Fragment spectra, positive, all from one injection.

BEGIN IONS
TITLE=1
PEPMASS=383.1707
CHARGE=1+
199.1122 42 C14H15O+
227.1074 45
245.1173 61 C15H17O3+
259.1334 51 C16H19O3+
273.1122 57 C16H17O4+
287.1279 48 C17H19O4+
305.1385 59 C17H21O5+
333.1339 51 C18H21O6+
351.1468 44
383.1698 100 C19H27O8+ (precursor)
END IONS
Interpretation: Composition C19H27O8+; not identified further. It comes off at 387 s.

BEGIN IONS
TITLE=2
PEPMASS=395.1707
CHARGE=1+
229.1224 47 C15H17O2+
271.1331 53 C17H19O3+
285.1125 41 C17H17O4+
299.1274 51 C18H19O4+
299.1640 40 C19H23O3+
317.1392 58 C18H21O5+
345.1337 40 C19H21O6+
363.1458 40
377.1582 44
395.1706 100 C20H27O8+ (precursor)
END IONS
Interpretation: Composition C20H27O8+; not identified further. It comes off at 387 s.

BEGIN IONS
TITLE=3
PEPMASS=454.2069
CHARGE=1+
189.1643 69 C14H21+
207.1748 100 C14H23O+
239.2006 53 C15H27O2+
299.1275 40
341.1391 44 C20H21O5+
359.1496 52 C20H23O6+
387.1437 49 C21H23O7+
405.1573 61
419.1705 73 C22H27O8+
437.1838 36
END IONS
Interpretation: Ion C22H32NO9+, likely [M+NH4]+ of C22H28O9; structure open. It comes off at 392 s.

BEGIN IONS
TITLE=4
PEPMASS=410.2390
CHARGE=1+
91.0755 9 C4H11O2+
129.0184 100 C5H5O4+
157.0135 9 C6H5O5+
183.0657 10 C9H11O4+
185.0811 80 C9H13O4+
203.0915 28 C9H15O5+
303.1436 20
357.1897 9
375.1421 6
393.1504 8
END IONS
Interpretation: Ion C18H36NO9+, likely [M+NH4]+ of C18H32O9; structure open. Class: Carboxylic acids and derivatives. It comes off at 392 s.

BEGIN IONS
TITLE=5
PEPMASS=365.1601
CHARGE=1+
171.1171 35 C13H15+
227.1070 46 C15H15O2+
252.0947 45
259.0973 42 C15H15O4+
259.1334 39 C16H19O3+
287.1281 56 C17H19O4+
301.1439 36 C18H21O4+
305.1391 38 C17H21O5+
347.1491 43 C19H23O6+
365.1591 100 C19H25O7+ (precursor)
END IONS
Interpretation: Composition C19H25O7+; not identified further. It comes off at 395 s.

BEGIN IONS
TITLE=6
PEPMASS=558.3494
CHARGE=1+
81.0701 15 C6H9+
87.0442 13 C4H7O2+
89.0599 76 C4H9O2+
99.0442 100 C5H7O2+
99.0806 25 C6H11O+
133.0862 63 C6H13O3+
177.1124 17 C8H17O4+
303.1809 12 C15H27O6+
347.2054 9
541.3196 11
END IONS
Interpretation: Ion C25H52NO12+, likely [M+NH4]+ of C25H48O12; structure open. It comes off at 396 s.

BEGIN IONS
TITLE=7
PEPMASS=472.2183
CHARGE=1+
99.0806 10 C6H11O+
117.0548 100 C5H9O3+
299.1274 10
317.1384 9
345.1336 13 C19H21O6+
359.1491 11 C20H23O6+
377.1630 13
405.1567 13
423.1703 12
437.1824 13 C22H29O9+
END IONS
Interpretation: Ion C22H34NO10+, likely [M+NH4]+ of C22H30O10; structure open. It comes off at 396 s.

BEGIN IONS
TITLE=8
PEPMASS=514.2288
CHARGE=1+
89.0600 23 C4H9O2+
99.0442 100 C5H7O2+
299.1267 25
341.1393 27
369.1335 25 C21H21O6+
387.1457 32 C21H23O7+
401.1620 30
419.1735 26
447.1674 38
479.1976 26
END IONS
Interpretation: Ion C24H36NO11+, likely [M+NH4]+ of C24H32O11; structure open. It comes off at 397 s.

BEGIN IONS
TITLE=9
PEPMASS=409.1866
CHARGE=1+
271.1330 66 C17H19O3+
285.1130 50
285.1487 66 C18H21O3+
313.1430 66 C19H21O4+
317.1393 51 C18H21O5+
331.1546 67 C19H23O5+
359.1504 54 C20H23O6+
377.1662 57
391.1775 55
409.1877 100 C21H29O8+ (precursor)
END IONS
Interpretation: Ion C21H29O8+, likely [M+H]+ of C21H28O8; structure open. It comes off at 398 s.

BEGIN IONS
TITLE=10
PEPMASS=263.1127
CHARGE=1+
101.0235 7 C4H5O3+
129.0184 100 C5H5O4+
143.0342 35 C6H7O4+
157.1014 8
175.1119 7
185.0813 41 C9H13O4+
203.0703 12
203.1069 14
217.1232 9
245.1173 8
END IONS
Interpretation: Ion C11H19O7+, likely [M+H]+ of C11H18O7; structure open. It comes off at 404 s.
Possible structures for C11H18O7 [M+H]+ (probability): CCCCOC(=O)CC(O)(CC(=O)OC)C(=O)O (in silico): 0.05 | CCCCOC(=O)CC(O)(CC(=O)O)C(=O)OC (in silico): 0.04 | CCCOC(=O)CC(O)(CC(=O)OC)C(=O)OC: 0.03 | not listed: 0.88

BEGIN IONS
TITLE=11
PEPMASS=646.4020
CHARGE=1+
81.0701 11 C6H9+
87.0443 14 C4H7O2+
89.0599 100 C4H9O2+
99.0442 96 C5H7O2+
99.0807 25 C6H11O+
131.0703 5 C6H11O3+
133.0861 73 C6H13O3+
143.1069 10 C8H15O2+
177.1125 19 C8H17O4+
391.2339 11
END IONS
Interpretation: Ion C29H60NO14+, likely [M+NH4]+ of C29H56O14; structure open. It comes off at 408 s.
Possible structures for C29H56O14 [M+NH4]+ (probability): C#CCOCCOCCOCCOCCOCCOCCOCCOCCOCCOCCOCCOCCOCCO: 0.21 | not listed: 0.79

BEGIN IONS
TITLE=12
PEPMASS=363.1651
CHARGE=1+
111.0078 3
115.0755 35 C6H11O2+
129.0183 100 C5H5O4+
139.0027 5
147.0290 2
157.0134 8 C6H5O5+
185.0811 35 C9H13O4+
203.0915 4 C9H15O5+
217.0346 3
END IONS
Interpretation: Composition C16H27O9+; not identified further. Class: Carboxylic acids and derivatives. It comes off at 409 s.

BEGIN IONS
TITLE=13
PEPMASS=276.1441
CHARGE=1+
87.0443 25 C4H7O2+
155.0705 100 C8H11O3+
167.0704 3
173.0812 22 C8H13O4+
191.0916 2
199.0968 4
241.1073 10 C12H17O5+
245.1019 3
259.1178 46 C12H19O6+
276.1442 13 C12H22NO6+ (precursor)
END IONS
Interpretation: Composition C12H22NO6+; not identified further. It comes off at 411 s.

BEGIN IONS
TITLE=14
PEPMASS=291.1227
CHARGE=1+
121.0286 100 C7H5O2+
123.0442 20 C7H7O2+
129.0184 17 C5H5O4+
135.0806 23 C9H11O+
171.0806 11 C12H11O+
213.0914 16 C14H13O2+
217.0864 24 C13H13O3+
231.1019 20 C14H15O3+
245.1174 24 C15H17O3+
259.0964 16 C15H15O4+
END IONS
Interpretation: Composition C16H19O5+; not identified further. It comes off at 411 s.

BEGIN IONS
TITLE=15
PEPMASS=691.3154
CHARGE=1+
81.0702 6 C6H9+
87.0443 6 C4H7O2+
89.0598 38 C4H9O2+
95.0492 6 C6H7O+
99.0442 100 C5H7O2+
99.0805 13 C6H11O+
100.0475 16
117.0546 4 C5H9O3+
133.0862 32 C6H13O3+
357.1530 78 C15H26NaO8+
END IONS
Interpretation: Ion C30H52NaO16+, likely [2M+Na]+ of C15H26O8; structure open. This ion alone may not settle the call. It comes off at 415 s.

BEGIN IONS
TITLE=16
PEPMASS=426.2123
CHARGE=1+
285.1484 49 C18H21O3+
313.1436 66 C19H21O4+
331.1546 87 C19H23O5+
345.1704 45 C20H25O5+
349.1654 44 C19H25O6+
359.1495 73 C20H23O6+
373.1645 52 C21H25O6+
377.1629 71
391.1770 100 C21H27O7+
409.1914 61
END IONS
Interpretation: Ion C21H32NO8+, likely [M+NH4]+ of C21H28O8; structure open. It comes off at 416 s.

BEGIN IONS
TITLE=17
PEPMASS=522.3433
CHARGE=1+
93.0700 5 C7H9+
105.0701 3 C8H9+
110.0966 50 C7H12N+
133.0650 3 C9H9O+
135.0806 4 C9H11O+
416.3177 7 C26H42NO3+
434.3269 15 C26H44NO4+
486.3231 4 C29H44NO5+
504.3326 17 C29H46NO6+
522.3431 100 C29H48NO7+ (precursor)
END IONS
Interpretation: Composition C29H48NO7+; not identified further. It comes off at 418 s.

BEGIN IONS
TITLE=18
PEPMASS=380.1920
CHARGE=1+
115.0755 100 C6H11O2+
129.0183 50 C5H5O4+
139.0027 6
157.0134 17 C6H5O5+
185.0810 15 C9H13O4+
203.0915 4
217.0346 13
273.0967 3
285.1329 3
303.1433 3
END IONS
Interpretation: Ion C16H30NO9+, likely [M+NH4]+ of C16H26O9; structure open. Class: Carboxylic acids and derivatives. It comes off at 418 s.

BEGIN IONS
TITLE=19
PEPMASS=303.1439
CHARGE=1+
111.0077 4
129.0183 100 C5H5O4+
139.0027 23
147.0289 6 C5H7O5+
157.0133 40 C6H5O5+
179.0706 3
183.0655 13 C9H11O4+
185.0810 47 C9H13O4+
203.0914 9 C9H15O5+
285.1317 4
END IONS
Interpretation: Composition C14H23O7+; not identified further. It comes off at 418 s.

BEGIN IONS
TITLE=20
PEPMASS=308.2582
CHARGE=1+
87.0442 13 C4H7O2+
98.0601 13 C5H8NO+
104.0707 54 C4H10NO2+
116.0707 36 C5H10NO2+
170.1177 40 C9H16NO2+
172.1334 39 C9H18NO2+
184.1334 19 C10H18NO2+
238.1803 35 C14H24NO2+
240.1960 88 C14H26NO2+
308.2582 100 C19H34NO2+ (precursor)
END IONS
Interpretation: Composition C19H34NO2+; not identified further. It comes off at 420 s.

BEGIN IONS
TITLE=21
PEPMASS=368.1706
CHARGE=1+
139.0391 2
220.0970 7 C12H14NO3+
262.1075 100 C14H16NO4+
287.1639 15
294.1335 24 C15H20NO5+
304.1180 7 C16H18NO5+
333.1696 10
336.1446 7 C17H22NO6+
351.1813 2
368.1712 8 C18H26NO7+ (precursor)
END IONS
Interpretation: Composition C18H26NO7+; not identified further. It comes off at 421 s.

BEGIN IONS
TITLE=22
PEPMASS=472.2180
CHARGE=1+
129.0911 100 C7H13O2+
285.1122 52
327.1228 49 C19H19O5+
345.1336 60 C19H21O6+
359.1490 49 C20H23O6+
363.1447 52 C19H23O7+
377.1599 73 C20H25O7+
405.1537 78 C21H25O8+
423.1672 83
437.1825 54 C22H29O9+
END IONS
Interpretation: Ion C22H34NO10+, likely [M+NH4]+ of C22H30O10; structure open. It comes off at 421 s.

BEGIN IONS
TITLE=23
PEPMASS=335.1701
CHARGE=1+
101.0234 7 C4H5O3+
119.0340 7 C4H7O4+
129.0183 100 C5H5O4+
139.0027 7
143.0340 59 C6H7O4+
157.0134 6 C6H5O5+
171.0289 11 C7H7O5+
185.0810 68 C9H13O4+
217.1072 10 C10H17O5+
299.1484 6 C15H23O6+
END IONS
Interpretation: Ion C15H27O8+, likely [M+H]+ of C15H26O8; structure open. It comes off at 422 s.

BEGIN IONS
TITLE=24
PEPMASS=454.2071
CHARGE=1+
299.1279 48
313.1428 61 C19H21O4+
327.1223 58 C19H19O5+
341.1388 61 C20H21O5+
359.1497 87 C20H23O6+
387.1424 90
405.1547 100 C21H25O8+
419.1652 98
437.1782 71
447.3465 51
END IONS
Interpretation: Composition C22H32NO9+; not identified further. It comes off at 422 s.

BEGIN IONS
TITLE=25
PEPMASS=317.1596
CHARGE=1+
119.0340 10 C4H7O4+
129.0183 100 C5H5O4+
139.0027 45
143.0340 74 C6H7O4+
153.0184 23 C7H5O4+
157.0134 59 C6H5O5+
171.0290 73 C7H7O5+
183.0655 24 C9H11O4+
185.0810 59 C9H13O4+
299.1486 36 C15H23O6+
END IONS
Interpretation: Composition C15H25O7+; not identified further. It comes off at 423 s.

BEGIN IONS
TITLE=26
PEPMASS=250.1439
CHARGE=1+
97.0649 15 C6H9O+
134.0965 8 C9H12N+
162.0915 10 C10H12NO+
162.1279 7 C11H16N+
172.1123 5 C12H14N+
190.1229 36 C12H16NO+
191.1305 6 C12H17NO+•
204.0481 6
218.0278 4
250.1425 100 C14H20NO3+ (precursor)
END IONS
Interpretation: Composition C14H20NO3+; not identified further. It comes off at 424 s.

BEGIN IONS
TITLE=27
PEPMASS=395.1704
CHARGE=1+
211.1122 35 C15H15O+
215.1068 39 C14H15O2+
229.1219 38 C15H17O2+
257.1177 49 C16H17O3+
271.1331 38 C17H19O3+
285.1122 40 C17H17O4+
299.1275 42 C18H19O4+
303.1224 36 C17H19O5+
317.1382 52 C18H21O5+
395.1695 100 C20H27O8+ (precursor)
END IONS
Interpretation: Composition C20H27O8+; not identified further. It comes off at 425 s.

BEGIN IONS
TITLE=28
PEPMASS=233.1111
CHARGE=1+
83.0857 3 C6H11+
145.1014 2
151.0327 65 C7H7N2S+
159.1170 2
173.0962 2
233.1111 100 C13H17N2S+ (precursor)
END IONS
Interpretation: Ion C13H17N2S+, likely [M+H]+ of C13H16N2S; structure open. It comes off at 427 s.
Possible structures for C13H16N2S [M+H]+ (probability): N-Cyclohexyl-1,3-benzothiazol-2-amine, c1ccc2sc(NC3CCCCC3)nc2c1: 0.33 | not listed: 0.67

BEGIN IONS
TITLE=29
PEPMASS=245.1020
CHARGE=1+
101.0234 11 C4H5O3+
111.0077 4
119.0340 15 C4H7O4+
129.0183 100 C5H5O4+
139.0027 4
143.0340 31 C6H7O4+
153.0911 5 C9H13O2+
181.0861 2
185.0811 12 C9H13O4+
END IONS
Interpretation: Composition C11H17O6+; not identified further. Class: Carboxylic acids and derivatives. It comes off at 431 s.

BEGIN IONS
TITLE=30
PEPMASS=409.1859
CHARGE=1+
257.1180 47 C16H17O3+
271.1332 70 C17H19O3+
281.2220 77
285.1483 55 C18H21O3+
299.1274 62 C18H19O4+
313.1434 59 C19H21O4+
331.1542 77 C19H23O5+
359.1494 67 C20H23O6+
377.1620 52
409.1873 100 C21H29O8+ (precursor)
END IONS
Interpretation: Ion C21H29O8+, likely [M+H]+ of C21H28O8; structure open. It comes off at 437 s.

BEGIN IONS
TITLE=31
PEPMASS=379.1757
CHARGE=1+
213.1275 41 C15H17O+
227.1071 42 C15H15O2+
241.1230 52 C16H17O2+
255.1380 43 C17H19O2+
283.1328 41 C18H19O3+
301.1433 53 C18H21O4+
319.1543 42 C18H23O5+
329.1386 39 C19H21O5+
347.1513 39
379.1751 100 C20H27O7+ (precursor)
END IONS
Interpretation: Composition C20H27O7+; not identified further. It comes off at 438 s.

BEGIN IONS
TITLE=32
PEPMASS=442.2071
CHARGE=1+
99.0442 82 C5H7O2+
287.1279 60
301.1436 44 C18H21O4+
315.1223 65 C18H19O5+
333.1338 56 C18H21O6+
347.1491 82 C19H23O6+
365.1598 57 C19H25O7+
375.1436 70 C20H23O7+
393.1542 100 C20H25O8+
407.1673 68
END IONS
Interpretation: Composition C21H32NO9+; not identified further. It comes off at 439 s.

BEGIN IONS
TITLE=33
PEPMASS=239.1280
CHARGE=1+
105.0336 100 C7H5O+
119.0856 5 C9H11+
133.1012 5 C10H13+
137.0962 5 C9H13O+
161.0963 5 C11H13O+
163.0755 90 C10H11O2+
165.0912 10 C10H13O2+
179.1068 8 C11H15O2+
207.1019 6 C12H15O3+
239.1268 4 C13H19O4+ (precursor)
END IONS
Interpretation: Ion C13H19O4+, likely [M+H]+ of C13H18O4; structure open. It comes off at 443 s.

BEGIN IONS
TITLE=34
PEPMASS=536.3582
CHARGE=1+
93.0699 6 C7H9+
109.0647 5 C7H9O+
110.0966 54 C7H12N+
181.0863 4 C10H13O3+
430.3310 6 C27H44NO3+
447.3482 4 C28H47O4+
448.3426 13 C27H46NO4+
487.1966 4
518.3487 16 C30H48NO6+
536.3588 100 C30H50NO7+ (precursor)
END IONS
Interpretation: Composition C30H50NO7+; not identified further. It comes off at 444 s.

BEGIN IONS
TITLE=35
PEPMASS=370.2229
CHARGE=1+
205.1225 14 C13H17O2+
215.1073 11
233.1175 18
251.1281 12 C14H19O4+
275.1279 10 C16H19O4+
321.1332 13
335.1491 10
335.1854 100 C19H27O5+
353.1590 12
353.1967 13 C19H29O6+
END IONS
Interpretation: Ion C19H32NO6+, likely [M+NH4]+ of C19H28O6; structure open. It comes off at 445 s.

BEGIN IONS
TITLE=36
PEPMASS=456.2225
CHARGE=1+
203.1065 56 C13H15O2+
283.1329 57
301.1431 60
329.1381 76 C19H21O5+
343.1541 64 C20H23O5+
347.1491 61 C19H23O6+
361.1651 83 C20H25O6+
389.1614 100 C21H25O7+
407.1760 91
421.1874 87 C22H29O8+
END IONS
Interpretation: Ion C22H34NO9+, likely [M+NH4]+ of C22H30O9; structure open. It comes off at 449 s.

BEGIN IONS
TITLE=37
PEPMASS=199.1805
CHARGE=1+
83.0857 10 C6H11+
100.0757 80 C5H10NO+
117.1023 6 C5H13N2O+
199.1805 100 C11H23N2O+ (precursor)
END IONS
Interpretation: Ion C11H23N2O+, likely [M+H]+ of C11H22N2O; structure open. It comes off at 450 s.
Possible structures for C11H22N2O [M+H]+ (probability): O=CNCCCCNC1CCCCC1 (in silico): 0.07 | 5-(cyclohexylamino)pentanamide, NC(=O)CCCCNC1CCCCC1: 0.04 | N-[3-(cyclohexylamino)propyl]acetamide, CC(=O)NCCCNC1CCCCC1 (in silico): 0.04 | not listed: 0.85

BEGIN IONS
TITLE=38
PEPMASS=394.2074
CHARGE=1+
87.0442 80 C4H7O2+
101.0598 54 C5H9O2+
119.0704 47 C5H11O3+
155.0704 100 C8H11O3+
173.0812 46 C8H13O4+
187.0968 18 C9H15O4+
205.1072 41 C9H17O5+
259.1174 18 C12H19O6+
291.1440 19 C13H23O7+
377.2022 10
END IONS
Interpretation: Ion C17H32NO9+, likely [M+NH4]+ of C17H28O9; structure open. It comes off at 450 s.

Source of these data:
Source given for the study: Coral reef
Preparation in this study: Solid-phase extraction of dissolved organic matter from seawater incubations; LC-MS/MS on Q Exactive; feature-based molecular networking with MZmine2.
This injection: material: seawater exudate (dissolved organic matter); setting: coral reef, Mo'orea (mesocosm incubation)
Study: IIN - Coral Reef Metabolites Moorea
Keywords: GNPS, iin, coral reef, Moorea
Accession: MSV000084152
